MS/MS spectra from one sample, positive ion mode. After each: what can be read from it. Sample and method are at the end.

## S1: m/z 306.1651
Mz:102.056, rel:412, ann:C4H8NO2+; Mz:116.888, rel:91; Mz:130.072, rel:122; Mz:132.102, rel:274, ann:C6H14NO2+ (loss of C6H10N2O4); Mz:145.058, rel:87; Mz:147.076, rel:412, ann:C5H11N2O3+ (loss of C7H13NO3); Mz:175.071, rel:999, ann:C6H11N2O4+ (loss of C6H13NO2); Mz:214.043, rel:96; Mz:219.133, rel:340, ann:C9H19N2O4+ (loss of C3H5NO2); Mz:220.131, rel:100; Mz:229.117, rel:116, ann:C10H17N2O4+ (loss of C2H7NO2); Mz:270.140, rel:220; Mz:288.158, rel:351, ann:C12H22N3O5+ (loss of H2O); Mz:306.165, rel:817, ann:C12H24N3O6+ (precursor)
Call: C12H24N3O6+; most likely C12H23N3O6 as [M+H]+. No structure assigned. Confidence 0.93. RT = 55 s.
Ranked candidates for C12H23N3O6 [M+H]+: 0.30 Ser-Ser-Leu, CC(C)CC(NC(=O)C(CO)NC(=O)C(N)CO)C(=O)O; 0.11 Ser-Ser-Ile, CCC(C)C(NC(=O)C(CO)NC(=O)C(N)CO)C(=O)O; 0.59 other

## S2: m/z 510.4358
Mz:91.075, rel:78, ann:C4H11O2+; Mz:133.085, rel:156; Mz:175.094, rel:71; Mz:177.107, rel:139; Mz:221.146, rel:78; Mz:223.155, rel:81, ann:C10H23O5+; Mz:283.175, rel:119, ann:C12H27O7+; Mz:284.182, rel:73; Mz:299.290, rel:119; Mz:493.410, rel:999, ann:C27H57O7+ (loss of NH3); Mz:494.413, rel:434; Mz:495.409, rel:71; Mz:507.756, rel:86; Mz:510.435, rel:454, ann:C27H60NO7+ (precursor)
Call: Composition C27H60NO7+; not identified further. This ion alone may not settle the call. Confidence 0.97. RT = 460 s

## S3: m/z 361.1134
Mz:84.080, rel:200, ann:C5H10N+; Mz:140.048, rel:186, ann:C10H6N+; Mz:156.104, rel:226; Mz:173.115, rel:253; Mz:173.997, rel:226; Mz:181.049, rel:999; Mz:182.054, rel:306; Mz:200.143, rel:246, ann:C14H18N+ (loss of C5HF2NOS); Mz:201.011, rel:186; Mz:237.022, rel:186; Mz:270.993, rel:240; Mz:317.068, rel:206; Mz:327.093, rel:193, ann:C18H16FN2OS+ (loss of CH3F); Mz:345.076, rel:206
Call: Level 4: C19H18F2N2OS | [M+H]+. RT = 173 s

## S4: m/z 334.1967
Mz:86.098, rel:84, ann:C5H12N+; Mz:102.055, rel:123, ann:C4H8NO2+; Mz:129.068, rel:68, ann:C5H9N2O2+; Mz:147.080, rel:99, ann:C10H11O+ (loss of C4H17N3O5); Mz:157.060, rel:78, ann:C6H9N2O3+ (loss of C8H19NO3); Mz:160.133, rel:999, ann:C8H18NO2+ (loss of C6H10N2O4); Mz:173.129, rel:98, ann:C8H17N2O2+ (loss of C6H11NO4); Mz:175.071, rel:234, ann:C6H11N2O4+ (loss of C8H17NO2); Mz:183.114, rel:92, ann:C9H15N2O2+ (loss of C5H13NO4); Mz:247.164, rel:93, ann:C11H23N2O4+ (loss of C3H5NO2); Mz:248.172, rel:69; Mz:270.147, rel:92, ann:C12H20N3O4+ (loss of C2H8O2); Mz:316.187, rel:156, ann:C14H26N3O5+ (loss of H2O); Mz:334.198, rel:369, ann:C14H28N3O6+ (precursor)
Call: C14H28N3O6+; most likely C14H27N3O6 as [M+H]+. No structure assigned. Confidence 0.95. RT = 157 s.
Ranked candidates for C14H27N3O6 [M+H]+: 0.12 CCOC(=O)C(CC(C)C)NC(=O)C(CO)NC(=O)C(N)CO (in silico); 0.88 other

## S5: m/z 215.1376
Mz:95.052, rel:141; Mz:98.976, rel:171; Mz:109.101, rel:166, ann:C8H13+ (loss of C2H6N2O3); Mz:119.085, rel:146, ann:C9H11+ (loss of CH8N2O3); Mz:126.090, rel:117, ann:C7H12NO+ (loss of C3H7NO2); Mz:137.094, rel:117, ann:C4H13N2O3+ (loss of C6H6); Mz:154.122, rel:726, ann:C9H16NO+ (loss of CH3NO2); Mz:168.111, rel:136; Mz:172.133, rel:999, ann:C9H18NO2+ (loss of HNCO); Mz:173.136, rel:166; Mz:194.165, rel:136; Mz:197.129, rel:478, ann:C10H17N2O2+ (loss of H2O); Mz:198.125, rel:136; Mz:215.137, rel:458, ann:C10H19N2O3+ (precursor)
Call: C10H19N2O3+; most likely C10H18N2O3 as [M+H]+. No structure assigned. Confidence 0.94. RT = 155 s.
Ranked candidates for C10H18N2O3 [M+H]+: 0.37 Dethiobiotin, CC1NC(=O)NC1CCCCCC(=O)O; 0.16 2-[1-[(carbamoylamino)methyl]cyclohexyl]acetic acid, NC(=O)NCC1(CC(=O)O)CCCCC1; 0.47 other

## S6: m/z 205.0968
Mz:144.081, rel:51, ann:C10H10N+ (loss of CH3NO2); Mz:146.060, rel:156, ann:C9H8NO+ (loss of C2H5NO); Mz:159.090, rel:32; Mz:188.071, rel:999, ann:C11H10NO2+ (loss of NH3); Mz:189.074, rel:121; Mz:205.097, rel:267, ann:C11H13N2O2+ (precursor)
Call: Composition C11H13N2O2+; not identified further. Likely class: Indoles and derivatives. Confidence 1.00. RT = 77 s

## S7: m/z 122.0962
Mz:93.074, rel:165; Mz:97.030, rel:207; Mz:104.062, rel:128; Mz:105.069, rel:999, ann:C8H9+ (loss of NH3); Mz:106.074, rel:191; Mz:122.097, rel:664, ann:C8H12N+ (precursor)
Call: Composition C8H12N+; not identified further. Confidence 1.00. RT = 55 s

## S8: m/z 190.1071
Mz:101.059, rel:46, ann:C5H9O2+ (loss of C3H7NO2); Mz:118.087, rel:128, ann:C5H12NO2+ (loss of C3H4O2); Mz:125.987, rel:34; Mz:128.057, rel:39; Mz:144.103, rel:999, ann:C7H14NO2+ (loss of CH2O2); Mz:145.105, rel:118; Mz:146.086, rel:31; Mz:155.101, rel:38; Mz:162.001, rel:35; Mz:172.024, rel:36; Mz:172.098, rel:227, ann:C8H14NO3+ (loss of H2O); Mz:172.137, rel:41; Mz:173.103, rel:36; Mz:190.108, rel:438, ann:C8H16NO4+ (precursor)
Call: Composition C8H16NO4+; not identified further. Confidence 1.00. RT = 123 s

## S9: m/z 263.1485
Mz:95.086, rel:74, ann:C7H11+ (loss of C5H12O6); Mz:97.101, rel:103, ann:C7H13+ (loss of C5H10O6); Mz:99.073, rel:70; Mz:125.098, rel:79, ann:C8H13O+ (loss of C4H10O5); Mz:127.074, rel:72, ann:C7H11O2+ (loss of C5H12O4); Mz:171.103, rel:125, ann:C9H15O3+ (loss of C3H8O3); Mz:189.112, rel:542, ann:C9H17O4+ (loss of C3H6O2); Mz:190.114, rel:125; Mz:227.129, rel:929, ann:C12H19O4+ (loss of 2 H2O); Mz:227.202, rel:74; Mz:228.132, rel:79; Mz:245.137, rel:999, ann:C12H21O5+ (loss of H2O); Mz:246.139, rel:223; Mz:247.095, rel:79
Call: C12H23O6+; most likely C12H22O6 as [M+H]+. No structure assigned. Confidence 0.96. RT = 181 s

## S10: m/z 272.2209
Mz:83.086, rel:88, ann:C6H11+ (loss of C9H19NO3); Mz:90.056, rel:999, ann:C3H8NO2+ (loss of C12H22O); Mz:91.050, rel:57; Mz:125.095, rel:70, ann:C8H13O+ (loss of C7H17NO2); Mz:166.169, rel:77; Mz:183.174, rel:88, ann:C12H23O+ (loss of C3H7NO2); Mz:202.100, rel:70; Mz:213.176, rel:77; Mz:233.072, rel:95; Mz:254.097, rel:64; Mz:254.216, rel:64; Mz:255.225, rel:67; Mz:259.926, rel:106; Mz:272.223, rel:412, ann:C15H30NO3+ (precursor)
Call: C15H30NO3+; most likely C15H29NO3 as [M+H]+. No structure assigned. Likely class: Carboxylic acids and derivatives. Confidence 0.90. RT = 345 s.
Ranked candidates for C15H29NO3 [M+H]+: 0.17 N-Dodecanoyl-N-methylglycine, CCCCCCCCCCCC(=O)N(C)CC(=O)O; 0.07 3-(dodecanoylamino)propanoic acid, CCCCCCCCCCCC(=O)NCCC(=O)O; 0.06 2-(dodecanoylamino)propanoic acid, CCCCCCCCCCCC(=O)NC(C)C(=O)O; 0.70 other

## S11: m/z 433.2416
Mz:93.072, rel:137; Mz:125.094, rel:163, ann:C8H13O+; Mz:171.102, rel:208, ann:C9H15O3+; Mz:189.113, rel:423, ann:C9H17O4+; Mz:217.143, rel:270, ann:C11H21O4+; Mz:227.128, rel:677, ann:C12H19O4+; Mz:228.127, rel:153; Mz:245.138, rel:999, ann:C12H21O5+ (loss of C9H16O4); Mz:245.283, rel:117; Mz:246.139, rel:156; Mz:397.221, rel:208, ann:C21H33O7+ (loss of 2 H2O); Mz:398.179, rel:111; Mz:415.234, rel:511, ann:C21H35O8+ (loss of H2O); Mz:416.234, rel:156
Call: Tentative composition C21H37O9+. RT = 256 s

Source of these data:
Source: Homo sapiens
Mass spectrometer: maXis
Run details: method: reverse phase C18, positive ESI, Maxis Impact II; time: Week 8; material: skin swab, upper back; clinical group: healthy
Data set: Lululemon clothes study
